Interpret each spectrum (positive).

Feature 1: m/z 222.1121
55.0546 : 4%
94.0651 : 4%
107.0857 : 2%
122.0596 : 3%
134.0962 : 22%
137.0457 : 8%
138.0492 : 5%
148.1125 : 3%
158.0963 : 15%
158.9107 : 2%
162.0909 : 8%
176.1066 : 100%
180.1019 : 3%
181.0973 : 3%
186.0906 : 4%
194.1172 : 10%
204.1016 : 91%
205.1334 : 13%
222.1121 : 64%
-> Likely formula C12H15NO3 ([M+H]+, ion C12H16NO3+). Retention time: 495 s.
Peaks: 94.0651 = C6H8N+; 134.0962 = C9H12N+ (loss of C3H4O3); 158.0963 = C11H12N+ (loss of CH2O2 + H2O); 162.0909 = C10H12NO+ (loss of C2H4O2); 176.1066 = C11H14NO+ (loss of CH2O2); 186.0906 = C12H12NO+ (loss of 2 H2O); 194.1172 = C11H16NO2+ (loss of CO); 204.1016 = C12H14NO2+ (loss of H2O); 222.1121 = C12H16NO3+ precursor

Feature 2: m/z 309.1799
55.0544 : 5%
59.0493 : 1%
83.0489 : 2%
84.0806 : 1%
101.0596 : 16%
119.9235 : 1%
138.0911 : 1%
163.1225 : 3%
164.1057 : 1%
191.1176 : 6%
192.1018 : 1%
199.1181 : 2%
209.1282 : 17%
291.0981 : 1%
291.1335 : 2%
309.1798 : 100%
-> Composition C16H25N2O4+; not identified further. Retention time: 497 s.
Peaks: 55.0544 = C4H7+; 59.0493 = C3H7O+; 83.0489 = C5H7O+; 84.0806 = C5H10N+; 101.0596 = C5H9O2+; 163.1225 = C10H15N2+; 191.1176 = C11H15N2O+; 192.1018 = C11H14NO2+; 209.1282 = C11H17N2O2+; 309.1798 = C16H25N2O4+ precursor

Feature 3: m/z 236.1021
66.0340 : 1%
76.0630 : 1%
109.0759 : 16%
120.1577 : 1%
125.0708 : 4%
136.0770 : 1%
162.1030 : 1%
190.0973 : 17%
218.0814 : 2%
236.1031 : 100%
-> Tentative composition C11H14N3O3+. Retention time: 497 s.
Peaks: 66.0340 = C4H4N+; 109.0759 = C6H9N2+; 125.0708 = C6H9N2O+; 162.1030 = C9H12N3+ (loss of C2H2O3); 190.0973 = C10H12N3O+ (loss of CH2O2); 236.1031 = C11H14N3O3+ precursor

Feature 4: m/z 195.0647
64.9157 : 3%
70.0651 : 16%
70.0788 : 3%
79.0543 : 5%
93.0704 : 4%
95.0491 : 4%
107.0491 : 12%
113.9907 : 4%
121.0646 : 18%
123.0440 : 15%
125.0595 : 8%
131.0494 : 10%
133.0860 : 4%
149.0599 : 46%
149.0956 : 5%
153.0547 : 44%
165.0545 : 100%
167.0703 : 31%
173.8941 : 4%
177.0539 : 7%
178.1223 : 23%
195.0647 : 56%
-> Level 4: C10H10O4 | [M+H]+. Retention time: 498 s.
Peaks: 79.0543 = C6H7+; 93.0704 = C7H9+; 95.0491 = C6H7O+; 107.0491 = C7H7O+ (loss of C3H4O3); 121.0646 = C8H9O+ (loss of C2H2O3); 123.0440 = C7H7O2+ (loss of C3H4O2); 125.0595 = C7H9O2+ (loss of C3H2O2); 131.0494 = C9H7O+ (loss of CH2O2 + H2O); 149.0599 = C9H9O2+ (loss of CH2O2); 153.0547 = C8H9O3+ (loss of C2H2O); 165.0545 = C9H9O3+ (loss of CH2O); 167.0703 = C9H11O3+ (loss of CO); 177.0539 = C10H9O3+ (loss of H2O); 195.0647 = C10H11O4+ precursor

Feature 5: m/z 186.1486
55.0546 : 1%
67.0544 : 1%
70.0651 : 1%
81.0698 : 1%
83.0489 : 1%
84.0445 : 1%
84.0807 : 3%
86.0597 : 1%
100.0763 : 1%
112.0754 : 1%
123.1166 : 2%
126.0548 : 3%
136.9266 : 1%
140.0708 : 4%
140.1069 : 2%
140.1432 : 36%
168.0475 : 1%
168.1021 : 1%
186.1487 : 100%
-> Likely formula C10H19NO2 ([M+H]+, ion C10H20NO2+). Retention time: 498 s.
Peaks: 81.0698 = C6H9+; 84.0807 = C5H10N+; 123.1166 = C9H15+ (loss of CH5NO2); 140.1069 = C8H14NO+ (loss of C2H6O); 140.1432 = C9H18N+ (loss of CH2O2); 186.1487 = C10H20NO2+ precursor

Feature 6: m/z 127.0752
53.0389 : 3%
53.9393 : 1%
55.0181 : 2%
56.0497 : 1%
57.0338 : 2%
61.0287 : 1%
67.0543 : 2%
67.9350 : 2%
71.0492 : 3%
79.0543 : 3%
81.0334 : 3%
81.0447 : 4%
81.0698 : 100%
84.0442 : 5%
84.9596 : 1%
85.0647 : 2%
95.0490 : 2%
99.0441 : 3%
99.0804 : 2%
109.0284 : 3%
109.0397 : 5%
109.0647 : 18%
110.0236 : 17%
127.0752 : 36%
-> Composition C7H11O2+; not identified further. Retention time: 498 s.
Peaks: 81.0698 = C6H9+ (loss of CH2O2); 109.0647 = C7H9O+ (loss of H2O); 127.0752 = C7H11O2+ precursor

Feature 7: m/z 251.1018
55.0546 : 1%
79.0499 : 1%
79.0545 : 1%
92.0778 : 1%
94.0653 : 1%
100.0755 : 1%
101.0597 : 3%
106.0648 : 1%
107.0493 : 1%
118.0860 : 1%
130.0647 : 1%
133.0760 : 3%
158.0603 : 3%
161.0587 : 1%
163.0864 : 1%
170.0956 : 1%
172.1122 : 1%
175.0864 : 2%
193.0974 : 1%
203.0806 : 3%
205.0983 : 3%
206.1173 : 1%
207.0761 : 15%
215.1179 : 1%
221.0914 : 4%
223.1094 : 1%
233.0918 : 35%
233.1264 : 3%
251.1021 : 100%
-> Composition C12H15N2O4+; not identified further. Retention time: 500 s.
Peaks: 55.0546 = C4H7+; 101.0597 = C5H9O2+; 133.0760 = C8H9N2+; 158.0603 = C10H8NO+ (loss of C2H7NO3); 175.0864 = C10H11N2O+ (loss of C2H4O3); 203.0806 = C11H11N2O2+ (loss of CH4O2); 207.0761 = C10H11N2O3+ (loss of C2H4O); 221.0914 = C11H13N2O3+ (loss of CH2O); 233.0918 = C12H13N2O3+ (loss of H2O); 251.1021 = C12H15N2O4+ precursor

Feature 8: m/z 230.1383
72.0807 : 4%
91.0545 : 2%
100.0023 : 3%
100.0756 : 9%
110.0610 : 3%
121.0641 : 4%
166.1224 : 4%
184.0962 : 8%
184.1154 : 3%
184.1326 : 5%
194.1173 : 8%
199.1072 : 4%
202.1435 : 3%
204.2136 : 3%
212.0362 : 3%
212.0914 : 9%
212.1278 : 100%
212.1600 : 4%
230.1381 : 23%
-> Likely formula C11H19NO4 ([M+H]+, ion C11H20NO4+). Retention time: 501 s.
Peaks: 72.0807 = C4H10N+; 100.0756 = C5H10NO+; 166.1224 = C10H16NO+ (loss of CH2O2 + H2O); 184.0962 = C9H14NO3+ (loss of C2H6O); 184.1326 = C10H18NO2+ (loss of CH2O2); 194.1173 = C11H16NO2+ (loss of 2 H2O); 212.1278 = C11H18NO3+ (loss of H2O); 230.1381 = C11H20NO4+ precursor

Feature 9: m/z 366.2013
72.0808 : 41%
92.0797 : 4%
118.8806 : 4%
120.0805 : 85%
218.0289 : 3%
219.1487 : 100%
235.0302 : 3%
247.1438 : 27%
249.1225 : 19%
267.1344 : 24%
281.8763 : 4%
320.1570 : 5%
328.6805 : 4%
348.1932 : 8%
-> Likely formula C18H27N3O5 ([M+H]+, ion C18H28N3O5+). Retention time: 505 s.
Peaks: 72.0808 = C4H10N+; 120.0805 = C8H10N+; 219.1487 = C13H19N2O+; 247.1438 = C14H19N2O2+; 249.1225 = C13H17N2O3+; 267.1344 = C13H19N2O4+ (loss of C5H9NO)
Chance of each structure for C18H27N3O5 [M+H]+: Phe-Val-Thr, CC(C)C(NC(=O)C(N)Cc1ccccc1)C(=O)NC(C(=O)O)C(C)O, p=0.21; Val-Phe-Thr, CC(C)C(N)C(=O)NC(Cc1ccccc1)C(=O)NC(C(=O)O)C(C)O, p=0.06; something else, p=0.73

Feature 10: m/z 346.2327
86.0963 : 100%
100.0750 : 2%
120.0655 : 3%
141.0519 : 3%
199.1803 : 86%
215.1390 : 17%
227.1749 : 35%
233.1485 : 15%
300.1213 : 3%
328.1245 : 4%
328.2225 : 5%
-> Likely formula C16H31N3O5 ([M+H]+, ion C16H32N3O5+). Likely class: Polypeptides. Retention time: 505 s.
Peaks: 86.0963 = C5H12N+; 199.1803 = C11H23N2O+; 215.1390 = C10H19N2O3+; 227.1749 = C12H23N2O2+; 233.1485 = C10H21N2O4+; 328.2225 = C16H30N3O4+ (loss of H2O)

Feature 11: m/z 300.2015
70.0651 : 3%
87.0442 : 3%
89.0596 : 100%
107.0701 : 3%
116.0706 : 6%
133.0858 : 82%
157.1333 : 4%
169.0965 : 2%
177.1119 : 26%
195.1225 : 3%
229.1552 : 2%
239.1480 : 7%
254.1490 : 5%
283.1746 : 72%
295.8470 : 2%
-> Hexaethylene glycol, OCCOCCOCCOCCOCCOCCO; C12H26O7, [M+NH4]+. No standard was run. Likely class: Organooxygen compounds. Retention time: 506 s.
Peaks: 89.0596 = C4H9O2+ (*CCOCCO); 133.0858 = C6H13O3+ (*CCOCCOCCO); 239.1480 = C10H23O6+ (*OCCOCCOCCOCCOCCO); 283.1746 = C12H27O7+ (loss of NH3)
Chance of each structure for C12H26O7 [M+NH4]+: Hexaethylene glycol, OCCOCCOCCOCCOCCOCCO, p=0.94; something else, p=0.06

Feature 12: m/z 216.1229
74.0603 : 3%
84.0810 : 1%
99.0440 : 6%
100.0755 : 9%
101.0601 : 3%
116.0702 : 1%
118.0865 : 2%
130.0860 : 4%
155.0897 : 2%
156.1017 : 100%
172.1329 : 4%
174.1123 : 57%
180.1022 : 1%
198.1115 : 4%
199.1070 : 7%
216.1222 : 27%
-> Composition C10H18NO4+; not identified further. Retention time: 507 s.
Peaks: 99.0440 = C5H7O2+; 100.0755 = C5H10NO+; 156.1017 = C8H14NO2+ (loss of C2H4O2); 174.1123 = C8H16NO3+ (loss of C2H2O); 216.1222 = C10H18NO4+ precursor

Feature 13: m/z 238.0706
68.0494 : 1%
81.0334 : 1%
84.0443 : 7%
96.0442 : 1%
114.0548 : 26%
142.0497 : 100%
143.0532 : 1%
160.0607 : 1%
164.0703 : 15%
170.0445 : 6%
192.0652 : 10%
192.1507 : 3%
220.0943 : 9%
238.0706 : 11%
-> Composition C11H12NO5+; not identified further. Likely class: Carboxylic acids and derivatives. Retention time: 508 s.
Peaks: 84.0443 = C4H6NO+; 114.0548 = C5H8NO2+; 142.0497 = C6H8NO3+ (loss of C5H4O2); 164.0703 = C9H10NO2+ (loss of C2H2O3); 170.0445 = C7H8NO4+ (loss of C4H4O); 192.0652 = C10H10NO3+ (loss of CH2O2); 238.0706 = C11H12NO5+ precursor

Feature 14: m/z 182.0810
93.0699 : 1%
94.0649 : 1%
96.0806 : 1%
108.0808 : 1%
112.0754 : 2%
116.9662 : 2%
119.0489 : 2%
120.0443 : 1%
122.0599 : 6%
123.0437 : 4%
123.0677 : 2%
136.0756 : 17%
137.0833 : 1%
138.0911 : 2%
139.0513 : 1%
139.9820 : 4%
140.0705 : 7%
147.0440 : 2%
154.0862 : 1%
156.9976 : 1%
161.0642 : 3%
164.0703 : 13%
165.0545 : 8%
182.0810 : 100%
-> Composition C9H12NO3+; not identified further. Retention time: 508 s.
Peaks: 96.0806 = C6H10N+ (loss of C3H2O3); 108.0808 = C7H10N+ (loss of C2H2O3); 112.0754 = C6H10NO+ (loss of C3H2O2); 119.0489 = C8H7O+ (loss of CH5NO2); 122.0599 = C7H8NO+ (loss of C2H4O2); 123.0437 = C7H7O2+ (loss of C2H5NO); 123.0677 = C7H9NO+•; 136.0756 = C8H10NO+ (loss of CH2O2); 138.0911 = C8H12NO+ (loss of CO2); 140.0705 = C7H10NO2+ (loss of C2H2O); 147.0440 = C9H7O2+ (loss of H2O + NH3); 154.0862 = C8H12NO2+ (loss of CO); 164.0703 = C9H10NO2+ (loss of H2O); 165.0545 = C9H9O3+ (loss of NH3); 182.0810 = C9H12NO3+ precursor

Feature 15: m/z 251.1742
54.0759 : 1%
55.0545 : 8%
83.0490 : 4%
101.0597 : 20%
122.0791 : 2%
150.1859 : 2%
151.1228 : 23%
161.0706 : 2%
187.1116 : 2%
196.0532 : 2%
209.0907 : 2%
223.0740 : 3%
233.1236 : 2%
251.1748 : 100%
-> Composition C14H23N2O2+; not identified further. Retention time: 509 s.
Peaks: 55.0545 = C4H7+; 83.0490 = C5H7O+; 101.0597 = C5H9O2+; 151.1228 = C9H15N2+; 187.1116 = C13H15O+ (loss of CH8N2O); 251.1748 = C14H23N2O2+ precursor

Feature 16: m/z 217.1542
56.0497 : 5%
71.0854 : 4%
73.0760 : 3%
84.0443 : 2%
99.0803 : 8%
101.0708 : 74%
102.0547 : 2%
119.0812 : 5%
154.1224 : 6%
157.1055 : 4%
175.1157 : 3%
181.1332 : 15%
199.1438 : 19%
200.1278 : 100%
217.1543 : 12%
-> Likely formula C10H20N2O3 ([M+H]+, ion C10H21N2O3+). Likely class: Carboxylic acids and derivatives. Retention time: 509 s.
Peaks: 56.0497 = C3H6N+; 99.0803 = C6H11O+; 101.0708 = C4H9N2O+; 119.0812 = C4H11N2O2+ (loss of C6H10O); 154.1224 = C9H16NO+ (loss of CH5NO2); 181.1332 = C10H17N2O+ (loss of 2 H2O); 199.1438 = C10H19N2O2+ (loss of H2O); 200.1278 = C10H18NO3+ (loss of NH3); 217.1543 = C10H21N2O3+ precursor
Chance of each structure for C10H20N2O3 [M+H]+: CCCCCC(=O)NC(CCN)C(=O)O (in silico), p=0.22; something else, p=0.78

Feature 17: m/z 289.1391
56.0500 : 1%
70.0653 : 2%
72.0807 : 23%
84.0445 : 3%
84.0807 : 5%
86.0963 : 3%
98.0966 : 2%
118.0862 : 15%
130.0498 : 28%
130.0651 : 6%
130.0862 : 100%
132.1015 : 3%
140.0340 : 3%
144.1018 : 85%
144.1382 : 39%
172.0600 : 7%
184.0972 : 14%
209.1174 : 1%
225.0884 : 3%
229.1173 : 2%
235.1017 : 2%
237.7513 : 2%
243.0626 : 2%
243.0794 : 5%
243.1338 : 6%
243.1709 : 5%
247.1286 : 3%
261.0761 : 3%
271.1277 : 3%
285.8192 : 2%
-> Likely formula C12H20N2O6 ([M+H]+, ion C12H21N2O6+). Likely class: Carboxylic acids and derivatives. Retention time: 509 s.
Peaks: 72.0807 = C4H10N+; 84.0807 = C5H10N+; 118.0862 = C5H12NO2+; 130.0498 = C5H8NO3+; 130.0651 = C9H8N+; 130.0862 = C6H12NO2+; 144.1018 = C7H14NO2+; 144.1382 = C8H18NO+; 172.0600 = C7H10NO4+; 184.0972 = C9H14NO3+; 243.1338 = C11H19N2O4+ (loss of CH2O2)
Chance of each structure for C12H20N2O6 [M+H]+: CC(=O)NC(CCC(=O)NC(C(=O)O)C(C)C)C(=O)O (in silico), p=0.11; CCCC(NC(=O)CCC(NC(C)=O)C(=O)O)C(=O)O, p=0.06; something else, p=0.83

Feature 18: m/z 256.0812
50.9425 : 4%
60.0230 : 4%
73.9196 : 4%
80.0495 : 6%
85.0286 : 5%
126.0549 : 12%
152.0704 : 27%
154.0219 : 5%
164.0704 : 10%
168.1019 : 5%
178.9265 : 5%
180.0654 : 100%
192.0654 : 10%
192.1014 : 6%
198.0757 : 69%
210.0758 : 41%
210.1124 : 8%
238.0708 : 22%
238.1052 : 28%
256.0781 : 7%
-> Likely formula C11H13NO6 ([M+H]+, ion C11H14NO6+). Retention time: 510 s.
Peaks: 80.0495 = C5H6N+; 85.0286 = C4H5O2+; 126.0549 = C6H8NO2+; 152.0704 = C8H10NO2+; 164.0704 = C9H10NO2+ (loss of C2H4O4); 168.1019 = C9H14NO2+ (loss of C2O4); 180.0654 = C9H10NO3+ (loss of C2H4O3); 192.0654 = C10H10NO3+ (loss of CH2O2 + H2O); 198.0757 = C9H12NO4+ (loss of C2H2O2); 210.0758 = C10H12NO4+ (loss of CH2O2); 238.0708 = C11H12NO5+ (loss of H2O)
Chance of each structure for C11H13NO6 [M+H]+: O=Cc1ccc(CO)n1C(CCC(=O)O)C(=O)O (in silico), p=0.08; O=C(CO)NC(Cc1ccc(O)c(O)c1)C(=O)O (in silico), p=0.04; something else, p=0.88

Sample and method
Sample origin: Homo sapiens
Preparation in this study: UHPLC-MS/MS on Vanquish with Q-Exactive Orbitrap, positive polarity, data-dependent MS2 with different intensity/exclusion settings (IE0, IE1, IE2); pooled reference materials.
Run details: method: LC-MS/MS positive, data-dependent MS2 setting IE2; material: stool; treatment: vegan diet; extract: lyophilized
Dataset: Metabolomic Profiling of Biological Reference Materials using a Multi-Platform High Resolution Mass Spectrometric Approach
Keywords: Metabolomics, Biofluid
